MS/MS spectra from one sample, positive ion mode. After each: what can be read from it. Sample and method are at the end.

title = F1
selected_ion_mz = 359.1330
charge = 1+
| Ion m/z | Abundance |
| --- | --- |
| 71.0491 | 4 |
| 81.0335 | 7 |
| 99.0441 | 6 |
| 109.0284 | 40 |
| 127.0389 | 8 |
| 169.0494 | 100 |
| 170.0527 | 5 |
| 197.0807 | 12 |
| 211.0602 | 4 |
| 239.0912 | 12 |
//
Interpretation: Best ion formula, uncertain: C16H23O9+. Retention 468 s.
Fragment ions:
- 71.0491 C4H7O+
- 81.0335 C5H5O+
- 99.0441 C5H7O2+
- 109.0284 C6H5O2+
- 127.0389 C6H7O3+
- 169.0494 C8H9O4+
- 197.0807 C10H13O4+
- 239.0912 C12H15O5+

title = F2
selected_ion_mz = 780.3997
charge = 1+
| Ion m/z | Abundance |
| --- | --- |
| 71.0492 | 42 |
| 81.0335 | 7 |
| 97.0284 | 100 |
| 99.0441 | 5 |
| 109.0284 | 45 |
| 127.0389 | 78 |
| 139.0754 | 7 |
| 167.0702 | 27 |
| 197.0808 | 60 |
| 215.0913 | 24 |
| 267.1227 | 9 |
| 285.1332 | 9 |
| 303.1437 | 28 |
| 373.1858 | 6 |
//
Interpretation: Likely formula C36H58O17 ([M+NH4]+, ion C36H62NO17+). Retention 450 s.
Ranked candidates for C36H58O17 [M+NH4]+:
- 0.07 CC(C)C(=O)OCC1OC(COC(=O)C(C)C)(OC2OC(CO)C(O)C(OC(=O)C(C)C)C2OC(=O)C(C)C)C(OC(=O)C(C)C)C1OC(=O)C(C)C
- 0.04 CC(C)C(=O)OCC1(OC2OC(CO)C(OC(=O)C(C)C)C(OC(=O)C(C)C)C2OC(=O)C(C)C)OC(CO)C(OC(=O)C(C)C)C1OC(=O)C(C)C
- 0.89 not listed
Fragment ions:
- 71.0492 C4H7O+
- 81.0335 C5H5O+
- 97.0284 C5H5O2+
- 99.0441 C5H7O2+
- 109.0284 C6H5O2+
- 127.0389 C6H7O3+
- 139.0754 C8H11O2+
- 167.0702 C9H11O3+
- 197.0808 C10H13O4+
- 215.0913 C10H15O5+
- 267.1227 C14H19O5+
- 285.1332 C14H21O6+
- 303.1437 C14H23O7+
- 373.1858 C18H29O8+

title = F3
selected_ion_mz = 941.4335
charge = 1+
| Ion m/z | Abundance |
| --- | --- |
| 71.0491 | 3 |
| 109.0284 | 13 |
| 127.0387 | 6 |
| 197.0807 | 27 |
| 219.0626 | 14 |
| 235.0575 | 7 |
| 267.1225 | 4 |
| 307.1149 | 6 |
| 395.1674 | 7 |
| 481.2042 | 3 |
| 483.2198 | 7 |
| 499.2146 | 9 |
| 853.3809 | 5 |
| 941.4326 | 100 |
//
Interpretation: Likely formula C44H70O20 ([M+Na]+, ion C44H70NaO20+). Retention 515 s.
Fragment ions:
- 71.0491 C4H7O+
- 109.0284 C6H5O2+
- 127.0387 C6H7O3+
- 197.0807 C10H13O4+
- 219.0626 C10H12NaO4+
- 235.0575 C10H12NaO5+
- 267.1225 C14H19O5+
- 307.1149 C14H20NaO6+
- 395.1674 C18H28NaO8+
- 481.2042 C22H34NaO10+
- 483.2198 C22H36NaO10+
- 499.2146 C22H36NaO11+
- 853.3809 C40H62NaO18+ loss of C4H8O2
- 941.4326 C44H70NaO20+ precursor

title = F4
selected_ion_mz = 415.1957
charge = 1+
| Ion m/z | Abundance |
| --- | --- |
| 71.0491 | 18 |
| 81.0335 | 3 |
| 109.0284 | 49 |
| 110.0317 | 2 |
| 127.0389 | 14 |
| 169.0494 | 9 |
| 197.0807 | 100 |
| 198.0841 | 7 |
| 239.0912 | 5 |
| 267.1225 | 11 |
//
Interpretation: Best ion formula, uncertain: C20H31O9+. Retention 463 s.
Fragment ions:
- 71.0491 C4H7O+
- 109.0284 C6H5O2+
- 127.0389 C6H7O3+
- 169.0494 C8H9O4+
- 197.0807 C10H13O4+
- 239.0912 C12H15O5+
- 267.1225 C14H19O5+

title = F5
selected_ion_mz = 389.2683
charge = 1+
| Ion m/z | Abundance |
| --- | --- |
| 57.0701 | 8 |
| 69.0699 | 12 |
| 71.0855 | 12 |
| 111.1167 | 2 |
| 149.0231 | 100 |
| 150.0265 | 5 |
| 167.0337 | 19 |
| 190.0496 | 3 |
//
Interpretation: Composition C24H37O4+; not identified further. Retention 491 s.
Fragment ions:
- 57.0701 C4H9+
- 69.0699 C5H9+
- 71.0855 C5H11+
- 149.0231 C8H5O3+
- 167.0337 C8H7O4+

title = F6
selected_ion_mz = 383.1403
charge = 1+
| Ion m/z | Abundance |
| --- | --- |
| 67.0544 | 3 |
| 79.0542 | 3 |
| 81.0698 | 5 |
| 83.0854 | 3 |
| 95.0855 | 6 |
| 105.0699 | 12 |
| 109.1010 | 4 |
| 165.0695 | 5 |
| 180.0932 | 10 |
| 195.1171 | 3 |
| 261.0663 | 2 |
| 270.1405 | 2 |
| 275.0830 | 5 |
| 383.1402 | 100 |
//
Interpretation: Likely formula C22H23O4P ([M+H]+, ion C22H24O4P+). Retention 460 s.
Ranked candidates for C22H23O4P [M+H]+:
- 0.09 (2,6-dimethylphenyl) bis(2-methylphenyl) phosphate, Cc1ccccc1OP(=O)(Oc1ccccc1C)Oc1c(C)cccc1C
- 0.03 Cc1ccccc1OP(=O)(Oc1ccccc1C)Oc1cccc(C)c1C (in silico)
- 0.88 not listed
Fragment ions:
- 67.0544 C5H7+
- 79.0542 C6H7+
- 81.0698 C6H9+
- 83.0854 C6H11+
- 95.0855 C7H11+
- 105.0699 C8H9+
- 109.1010 C8H13+
- 165.0695 C13H9+
- 180.0932 C14H12+•
- 195.1171 C15H15+
- 270.1405 C21H18+•
- 275.0830 C15H16O3P+
- 383.1402 C22H24O4P+ precursor

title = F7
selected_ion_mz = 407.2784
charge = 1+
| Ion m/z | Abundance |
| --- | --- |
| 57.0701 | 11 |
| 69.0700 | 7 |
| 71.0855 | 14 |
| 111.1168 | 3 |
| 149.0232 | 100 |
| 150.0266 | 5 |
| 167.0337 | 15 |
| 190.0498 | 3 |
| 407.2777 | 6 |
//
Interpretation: Likely formula C24H38O5 ([M+H]+, ion C24H39O5+). Retention 470 s.
Fragment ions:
- 57.0701 C4H9+
- 69.0700 C5H9+
- 71.0855 C5H11+
- 149.0232 C8H5O3+
- 167.0337 C8H7O4+
- 407.2777 C24H39O5+ precursor

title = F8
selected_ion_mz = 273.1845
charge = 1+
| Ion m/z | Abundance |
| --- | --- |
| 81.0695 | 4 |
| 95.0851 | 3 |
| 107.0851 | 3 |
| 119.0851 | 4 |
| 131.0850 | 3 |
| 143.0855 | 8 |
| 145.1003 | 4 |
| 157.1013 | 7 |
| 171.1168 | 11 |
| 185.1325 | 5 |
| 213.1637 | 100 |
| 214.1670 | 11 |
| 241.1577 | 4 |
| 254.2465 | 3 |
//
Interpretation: Composition C18H25O2+; not identified further. Retention 531 s.
Fragment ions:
- 81.0695 C6H9+
- 143.0855 C11H11+
- 157.1013 C12H13+
- 171.1168 C13H15+
- 185.1325 C14H17+ loss of C4H8O2
- 213.1637 C16H21+ loss of C2H4O2

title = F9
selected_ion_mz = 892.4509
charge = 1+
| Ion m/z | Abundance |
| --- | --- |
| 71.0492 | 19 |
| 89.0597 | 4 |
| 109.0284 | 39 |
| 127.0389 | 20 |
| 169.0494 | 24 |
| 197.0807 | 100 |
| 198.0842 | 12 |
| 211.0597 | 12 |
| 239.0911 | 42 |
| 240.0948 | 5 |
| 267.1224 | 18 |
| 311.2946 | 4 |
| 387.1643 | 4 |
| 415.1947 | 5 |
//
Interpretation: Likely formula C42H66O19 ([M+NH4]+, ion C42H70NO19+). Retention 501 s.
Ranked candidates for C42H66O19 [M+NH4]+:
- 0.19 CC(=O)OC1C(OC(=O)C(C)C)C(COC(=O)C(C)C)OC1(COC(=O)C(C)C)OC1OC(COC(=O)C(C)C)C(OC(=O)C(C)C)C(OC(=O)C(C)C)C1OC(=O)C(C)C
- 0.05 CC(=O)OCC1OC(OC2OC(COC(=O)C(C)C)C(OC(=O)C(C)C)C(OC(=O)C(C)C)C2OC(=O)C(C)C)C(OC(=O)C(C)C)C(OC(=O)C(C)C)C1OC(=O)C(C)C
- 0.04 CC(=O)OC1C(COC(=O)C(C)C)OC(OC2OC(COC(=O)C(C)C)C(OC(=O)C(C)C)C(OC(=O)C(C)C)C2OC(=O)C(C)C)C(OC(=O)C(C)C)C1OC(=O)C(C)C
- 0.72 not listed
Fragment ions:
- 71.0492 C4H7O+
- 89.0597 C4H9O2+
- 109.0284 C6H5O2+
- 127.0389 C6H7O3+
- 169.0494 C8H9O4+
- 197.0807 C10H13O4+
- 211.0597 C10H11O5+
- 239.0911 C12H15O5+
- 267.1224 C14H19O5+
- 415.1947 C20H31O9+

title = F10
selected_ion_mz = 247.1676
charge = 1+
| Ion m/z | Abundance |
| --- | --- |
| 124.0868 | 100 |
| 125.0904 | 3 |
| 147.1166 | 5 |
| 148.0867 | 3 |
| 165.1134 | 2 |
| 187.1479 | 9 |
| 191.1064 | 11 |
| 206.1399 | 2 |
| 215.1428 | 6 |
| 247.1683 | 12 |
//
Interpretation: Unassigned. Retention 489 s.

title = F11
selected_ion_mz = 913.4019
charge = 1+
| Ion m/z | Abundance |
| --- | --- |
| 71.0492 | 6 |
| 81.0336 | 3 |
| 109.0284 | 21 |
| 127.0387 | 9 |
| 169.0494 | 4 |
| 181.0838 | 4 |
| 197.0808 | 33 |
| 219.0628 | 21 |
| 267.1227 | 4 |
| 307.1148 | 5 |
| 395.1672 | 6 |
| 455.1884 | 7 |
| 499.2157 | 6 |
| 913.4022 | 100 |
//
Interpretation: Likely formula C42H66O20 ([M+Na]+, ion C42H66NaO20+). Class: Organooxygen compounds. Retention 475 s.
Fragment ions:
- 71.0492 C4H7O+
- 81.0336 C5H5O+
- 109.0284 C6H5O2+
- 127.0387 C6H7O3+
- 169.0494 C8H9O4+
- 181.0838 C8H14NaO3+
- 197.0808 C10H13O4+
- 219.0628 C10H12NaO4+
- 267.1227 C14H19O5+
- 307.1148 C14H20NaO6+
- 395.1672 C18H28NaO8+
- 455.1884 C20H32NaO10+
- 913.4022 C42H66NaO20+ precursor

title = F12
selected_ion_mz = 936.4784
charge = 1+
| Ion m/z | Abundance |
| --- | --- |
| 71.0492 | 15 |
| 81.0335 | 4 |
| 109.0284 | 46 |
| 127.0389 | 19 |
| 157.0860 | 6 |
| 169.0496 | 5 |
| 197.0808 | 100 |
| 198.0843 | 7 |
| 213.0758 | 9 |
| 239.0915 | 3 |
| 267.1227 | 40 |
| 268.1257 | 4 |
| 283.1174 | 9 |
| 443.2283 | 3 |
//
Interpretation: Likely formula C44H70O20 ([M+NH4]+, ion C44H74NO20+). Class: Organooxygen compounds. Retention 482 s.
Fragment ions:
- 71.0492 C4H7O+
- 109.0284 C6H5O2+
- 127.0389 C6H7O3+
- 157.0860 C8H13O3+
- 169.0496 C8H9O4+
- 197.0808 C10H13O4+
- 213.0758 C10H13O5+
- 267.1227 C14H19O5+
- 283.1174 C14H19O6+

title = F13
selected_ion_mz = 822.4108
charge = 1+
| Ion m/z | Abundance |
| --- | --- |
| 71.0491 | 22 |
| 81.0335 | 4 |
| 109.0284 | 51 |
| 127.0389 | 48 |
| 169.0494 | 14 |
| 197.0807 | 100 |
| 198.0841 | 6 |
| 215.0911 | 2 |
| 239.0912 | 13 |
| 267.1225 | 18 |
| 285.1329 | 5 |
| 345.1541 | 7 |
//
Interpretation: Likely formula C38H60O18 ([M+NH4]+, ion C38H64NO18+). Retention 469 s.
Fragment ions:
- 71.0491 C4H7O+
- 109.0284 C6H5O2+
- 127.0389 C6H7O3+
- 169.0494 C8H9O4+
- 197.0807 C10H13O4+
- 239.0912 C12H15O5+
- 267.1225 C14H19O5+
- 285.1329 C14H21O6+
- 345.1541 C16H25O8+

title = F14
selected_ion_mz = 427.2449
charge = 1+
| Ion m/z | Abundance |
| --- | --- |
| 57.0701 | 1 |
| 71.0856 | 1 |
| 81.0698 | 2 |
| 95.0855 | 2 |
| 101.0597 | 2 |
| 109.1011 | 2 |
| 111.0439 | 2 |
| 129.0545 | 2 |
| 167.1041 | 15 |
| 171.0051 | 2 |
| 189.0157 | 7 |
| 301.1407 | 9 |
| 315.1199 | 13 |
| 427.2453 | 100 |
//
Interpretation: Likely formula C24H36O5 ([M+Na]+, ion C24H36NaO5+). Retention 474 s.
Ranked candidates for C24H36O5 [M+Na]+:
- 0.08 CCCCC(CC)COC(=O)c1ccccc1C(=O)OCC(CC)CCC(C)=O (in silico)
- 0.05 2-O-octanoyl 1-O-octyl benzene-1,2-dicarboxylate, CCCCCCCCOC(=O)c1ccccc1C(=O)OC(=O)CCCCCCC
- 0.87 not listed
Fragment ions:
- 57.0701 C4H9+
- 71.0856 C5H11+
- 81.0698 C6H9+
- 95.0855 C7H11+
- 101.0597 C5H9O2+
- 109.1011 C8H13+
- 111.0439 C6H7O2+
- 129.0545 C6H9O3+
- 167.1041 C8H16NaO2+
- 189.0157 C8H6NaO4+
- 301.1407 C16H22NaO4+
- 315.1199 C16H20NaO5+
- 427.2453 C24H36NaO5+ precursor

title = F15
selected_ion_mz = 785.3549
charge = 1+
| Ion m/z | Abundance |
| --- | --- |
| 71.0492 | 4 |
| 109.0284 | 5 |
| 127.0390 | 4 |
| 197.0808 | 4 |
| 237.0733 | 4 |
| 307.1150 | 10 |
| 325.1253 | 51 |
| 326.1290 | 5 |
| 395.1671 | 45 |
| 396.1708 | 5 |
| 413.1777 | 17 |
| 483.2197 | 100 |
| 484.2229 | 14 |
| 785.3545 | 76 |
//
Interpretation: Likely formula C36H58O17 ([M+Na]+, ion C36H58NaO17+). This ion alone may not settle the call. Retention 448 s.
Fragment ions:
- 71.0492 C4H7O+
- 109.0284 C6H5O2+
- 127.0390 C6H7O3+
- 307.1150 C14H20NaO6+
- 325.1253 C14H22NaO7+
- 395.1671 C18H28NaO8+
- 413.1777 C18H30NaO9+
- 483.2197 C22H36NaO10+
- 785.3545 C36H58NaO17+ precursor

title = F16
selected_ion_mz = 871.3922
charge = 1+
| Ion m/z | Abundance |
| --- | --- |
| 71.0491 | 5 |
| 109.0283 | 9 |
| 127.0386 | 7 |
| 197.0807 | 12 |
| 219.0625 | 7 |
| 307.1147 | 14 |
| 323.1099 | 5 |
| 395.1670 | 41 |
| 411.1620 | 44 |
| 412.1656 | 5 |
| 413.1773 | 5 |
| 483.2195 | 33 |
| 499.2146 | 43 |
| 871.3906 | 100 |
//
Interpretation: Likely formula C40H64O19 ([M+Na]+, ion C40H64NaO19+). Retention 464 s.
Fragment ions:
- 71.0491 C4H7O+
- 109.0283 C6H5O2+
- 127.0386 C6H7O3+
- 197.0807 C10H13O4+
- 219.0625 C10H12NaO4+
- 307.1147 C14H20NaO6+
- 323.1099 C14H20NaO7+
- 395.1670 C18H28NaO8+
- 411.1620 C18H28NaO9+
- 413.1773 C18H30NaO9+
- 483.2195 C22H36NaO10+
- 499.2146 C22H36NaO11+
- 871.3906 C40H64NaO19+ precursor

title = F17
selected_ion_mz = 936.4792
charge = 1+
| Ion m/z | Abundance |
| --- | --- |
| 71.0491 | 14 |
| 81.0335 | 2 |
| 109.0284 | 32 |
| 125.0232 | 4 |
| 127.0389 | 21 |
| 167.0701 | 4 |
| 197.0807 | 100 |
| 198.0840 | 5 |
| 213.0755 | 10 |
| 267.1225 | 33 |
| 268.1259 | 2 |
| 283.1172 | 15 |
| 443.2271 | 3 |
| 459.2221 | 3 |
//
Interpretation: Likely formula C44H70O20 ([M+NH4]+, ion C44H74NO20+). Retention 507 s.
Fragment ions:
- 71.0491 C4H7O+
- 109.0284 C6H5O2+
- 127.0389 C6H7O3+
- 197.0807 C10H13O4+
- 213.0755 C10H13O5+
- 267.1225 C14H19O5+
- 283.1172 C14H19O6+

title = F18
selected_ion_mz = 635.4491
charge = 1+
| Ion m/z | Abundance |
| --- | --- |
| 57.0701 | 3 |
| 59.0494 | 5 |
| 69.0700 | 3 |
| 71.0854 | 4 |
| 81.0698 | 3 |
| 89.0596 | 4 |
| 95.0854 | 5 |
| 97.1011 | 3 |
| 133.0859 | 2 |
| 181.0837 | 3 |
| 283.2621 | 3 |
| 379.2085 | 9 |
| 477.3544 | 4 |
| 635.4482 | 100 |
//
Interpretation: Likely formula C35H64O8 ([M+Na]+, ion C35H64NaO8+). Retention 565 s.
Fragment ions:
- 57.0701 C4H9+
- 59.0494 C3H7O+
- 69.0700 C5H9+
- 71.0854 C5H11+
- 81.0698 C6H9+
- 95.0854 C7H11+
- 97.1011 C7H13+
- 181.0837 C8H14NaO3+
- 283.2621 C18H35O2+
- 379.2085 C19H32NaO6+
- 477.3544 C27H50NaO5+
- 635.4482 C35H64NaO8+ precursor

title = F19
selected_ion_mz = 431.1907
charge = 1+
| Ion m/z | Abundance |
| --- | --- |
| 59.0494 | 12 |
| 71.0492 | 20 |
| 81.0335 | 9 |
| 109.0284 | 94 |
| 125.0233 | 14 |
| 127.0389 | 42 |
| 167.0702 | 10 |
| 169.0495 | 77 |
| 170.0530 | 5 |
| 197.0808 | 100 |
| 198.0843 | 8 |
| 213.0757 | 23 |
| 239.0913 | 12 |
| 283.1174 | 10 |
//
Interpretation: Best ion formula, uncertain: C20H31O10+. Retention 481 s.
Fragment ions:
- 59.0494 C3H7O+
- 71.0492 C4H7O+
- 81.0335 C5H5O+
- 109.0284 C6H5O2+
- 125.0233 C6H5O3+
- 127.0389 C6H7O3+
- 167.0702 C9H11O3+
- 169.0495 C8H9O4+
- 197.0808 C10H13O4+
- 213.0757 C10H13O5+
- 239.0913 C12H15O5+
- 283.1174 C14H19O6+

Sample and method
Source given for the study: built environment
MS platform: Q Exactive
Surface location: flag
Extract: 50% ethanol
Material: metal surface swab
Setting: office building
Method: C18 positive ESI Q Exactive Plus
Title: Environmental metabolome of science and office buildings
